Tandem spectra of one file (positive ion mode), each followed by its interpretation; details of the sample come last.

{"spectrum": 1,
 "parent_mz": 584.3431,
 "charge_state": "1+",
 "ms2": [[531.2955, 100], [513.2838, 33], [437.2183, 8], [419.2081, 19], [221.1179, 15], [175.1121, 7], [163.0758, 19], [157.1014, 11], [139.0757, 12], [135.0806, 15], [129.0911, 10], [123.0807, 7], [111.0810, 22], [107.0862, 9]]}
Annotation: Ion C30H50NO10+, likely [M+NH4]+ of C30H46O10; structure open. Elutes at 5.6 min.
Fragment ions: 107.0862 C8H11+; 111.0810 C7H11O+; 123.0807 C8H11O+; 129.0911 C7H13O2+; 135.0806 C9H11O+; 139.0757 C8H11O2+; 157.1014 C12H13+; 163.0758 C10H11O2+; 175.1121 C12H15O+; 221.1179 C13H17O3+; 437.2183 C23H33O8+; 513.2838 C30H41O7+; 531.2955 C30H43O8+

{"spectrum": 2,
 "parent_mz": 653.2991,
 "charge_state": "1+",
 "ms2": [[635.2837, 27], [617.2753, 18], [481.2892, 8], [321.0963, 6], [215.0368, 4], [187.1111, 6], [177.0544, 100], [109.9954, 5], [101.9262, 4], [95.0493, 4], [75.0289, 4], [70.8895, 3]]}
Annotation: Unknown. Elutes at 5.7 min.

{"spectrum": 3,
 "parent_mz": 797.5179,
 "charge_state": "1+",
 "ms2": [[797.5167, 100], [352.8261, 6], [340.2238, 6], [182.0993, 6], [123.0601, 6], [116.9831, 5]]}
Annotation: Unknown. Elutes at 5.7 min.

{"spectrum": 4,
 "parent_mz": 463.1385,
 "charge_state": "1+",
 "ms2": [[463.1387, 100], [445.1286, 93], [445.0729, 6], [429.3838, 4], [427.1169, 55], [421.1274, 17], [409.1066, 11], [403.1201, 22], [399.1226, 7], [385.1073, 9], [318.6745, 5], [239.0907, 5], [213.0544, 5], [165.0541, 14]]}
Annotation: Ion C26H23O8+, likely [M+H]+ of C26H22O8; structure open. Elutes at 5.7 min.
Fragment ions: 165.0541 C9H9O3+; 213.0544 C13H9O3+; 239.0907 C12H15O5+; 385.1073 C24H17O5+; 399.1226 C25H19O5+; 403.1201 C24H19O6+; 409.1066 C26H17O5+; 421.1274 C24H21O7+; 427.1169 C26H19O6+; 445.1286 C26H21O7+; 463.1387 C26H23O8+ (precursor)
Possible structures for C26H22O8 [M+H]+ (probability): CC(=O)c1c(C)c(-c2c(C)c(C(C)=O)c(O)c3c(O)cc(O)cc23)c2cc(O)cc(O)c2c1O: 0.46; none of these: 0.54

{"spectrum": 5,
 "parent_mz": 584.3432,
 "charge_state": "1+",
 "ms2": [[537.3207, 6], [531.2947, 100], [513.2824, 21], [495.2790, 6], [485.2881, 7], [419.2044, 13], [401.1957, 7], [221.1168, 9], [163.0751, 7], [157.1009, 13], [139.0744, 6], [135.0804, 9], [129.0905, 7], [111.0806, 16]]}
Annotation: Ion C30H50NO10+, likely [M+NH4]+ of C30H46O10; structure open. Elutes at 5.6 min.
Fragment ions: 111.0806 C7H11O+; 129.0905 C7H13O2+; 135.0804 C9H11O+; 157.1009 C12H13+; 163.0751 C10H11O2+; 221.1168 C13H17O3+; 485.2881 C29H41O6+; 531.2947 C30H43O8+

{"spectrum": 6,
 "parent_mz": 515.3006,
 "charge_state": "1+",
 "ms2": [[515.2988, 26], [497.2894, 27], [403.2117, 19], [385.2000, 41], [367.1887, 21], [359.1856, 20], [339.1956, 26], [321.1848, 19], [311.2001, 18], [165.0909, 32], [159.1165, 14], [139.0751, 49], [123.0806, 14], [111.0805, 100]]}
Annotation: Ion formula C30H43O7+; adduct and structure open. Likely class: Steroids and steroid derivatives. Elutes at 5.7 min.
Fragment ions: 111.0805 C7H11O+; 123.0806 C8H11O+; 139.0751 C8H11O2+; 159.1165 C12H15+; 165.0909 C10H13O2+; 311.2001 C21H27O2+; 321.1848 C22H25O2+; 339.1956 C22H27O3+; 359.1856 C21H27O5+; 385.2000 C23H29O5+; 403.2117 C23H31O6+; 497.2894 C30H41O6+; 515.2988 C30H43O7+ (precursor)

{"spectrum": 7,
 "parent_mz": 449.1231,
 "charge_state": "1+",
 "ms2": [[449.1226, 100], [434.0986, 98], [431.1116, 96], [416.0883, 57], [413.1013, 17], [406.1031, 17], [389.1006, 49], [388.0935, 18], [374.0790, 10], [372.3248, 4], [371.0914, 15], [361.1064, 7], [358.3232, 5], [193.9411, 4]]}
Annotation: Ion C25H21O8+, likely [M+H]+ of C25H20O8; structure open. Elutes at 5.8 min.
Fragment ions: 361.1064 C22H17O5+; 371.0914 C23H15O5+; 374.0790 C22H14O6+•; 388.0935 C23H16O6+•; 389.1006 C23H17O6+; 406.1031 C23H18O7+•; 413.1013 C25H17O6+; 416.0883 C24H16O7+•; 431.1116 C25H19O7+; 434.0986 C24H18O8+•; 449.1226 C25H21O8+ (precursor)

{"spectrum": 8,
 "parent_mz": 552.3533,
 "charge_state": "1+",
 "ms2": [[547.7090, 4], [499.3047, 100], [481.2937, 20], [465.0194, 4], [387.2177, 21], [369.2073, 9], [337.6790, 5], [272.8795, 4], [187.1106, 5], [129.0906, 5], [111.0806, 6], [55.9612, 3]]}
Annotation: No annotation. Elutes at 5.7 min.

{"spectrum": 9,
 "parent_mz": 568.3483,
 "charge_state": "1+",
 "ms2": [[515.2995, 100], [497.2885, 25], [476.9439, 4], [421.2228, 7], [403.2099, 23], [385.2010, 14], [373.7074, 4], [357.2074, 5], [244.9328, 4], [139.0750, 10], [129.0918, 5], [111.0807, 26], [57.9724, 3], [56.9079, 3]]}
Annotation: Ion C30H50NO9+, likely [M+NH4]+ of C30H46O9; structure open. Elutes at 5.6 min.
Fragment ions: 111.0807 C7H11O+; 129.0918 C7H13O2+; 139.0750 C8H11O2+; 421.2228 C23H33O7+; 497.2885 C30H41O6+; 515.2995 C30H43O7+

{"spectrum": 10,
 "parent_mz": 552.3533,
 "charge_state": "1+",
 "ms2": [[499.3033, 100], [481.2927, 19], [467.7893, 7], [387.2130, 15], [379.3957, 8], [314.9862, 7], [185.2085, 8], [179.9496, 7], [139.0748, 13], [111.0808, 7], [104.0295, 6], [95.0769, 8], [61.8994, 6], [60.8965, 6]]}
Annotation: No annotation. Elutes at 5.7 min.

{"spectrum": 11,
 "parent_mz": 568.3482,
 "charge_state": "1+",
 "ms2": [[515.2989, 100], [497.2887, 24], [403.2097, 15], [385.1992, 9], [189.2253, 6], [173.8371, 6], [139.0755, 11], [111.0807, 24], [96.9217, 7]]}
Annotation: Ion C30H50NO9+, likely [M+NH4]+ of C30H46O9; structure open. Elutes at 5.6 min.
Fragment ions: 111.0807 C7H11O+; 139.0755 C8H11O2+; 497.2887 C30H41O6+; 515.2989 C30H43O7+

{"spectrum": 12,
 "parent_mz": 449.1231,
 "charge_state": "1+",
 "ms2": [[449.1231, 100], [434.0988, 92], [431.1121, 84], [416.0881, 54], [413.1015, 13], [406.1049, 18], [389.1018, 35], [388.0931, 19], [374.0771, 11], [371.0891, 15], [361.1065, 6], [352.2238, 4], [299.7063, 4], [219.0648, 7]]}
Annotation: Ion C25H21O8+, likely [M+H]+ of C25H20O8; structure open. Elutes at 5.7 min.
Fragment ions: 219.0648 C12H11O4+; 361.1065 C22H17O5+; 374.0771 C22H14O6+•; 388.0931 C23H16O6+•; 389.1018 C23H17O6+; 406.1049 C23H18O7+•; 413.1015 C25H17O6+; 416.0881 C24H16O7+•; 431.1121 C25H19O7+; 434.0988 C24H18O8+•; 449.1231 C25H21O8+ (precursor)

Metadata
Organism: Phormium tenax
Acquired on: Orbitrap Fusion
This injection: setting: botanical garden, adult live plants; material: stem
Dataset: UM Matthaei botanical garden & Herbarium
Keywords: Plant peptides
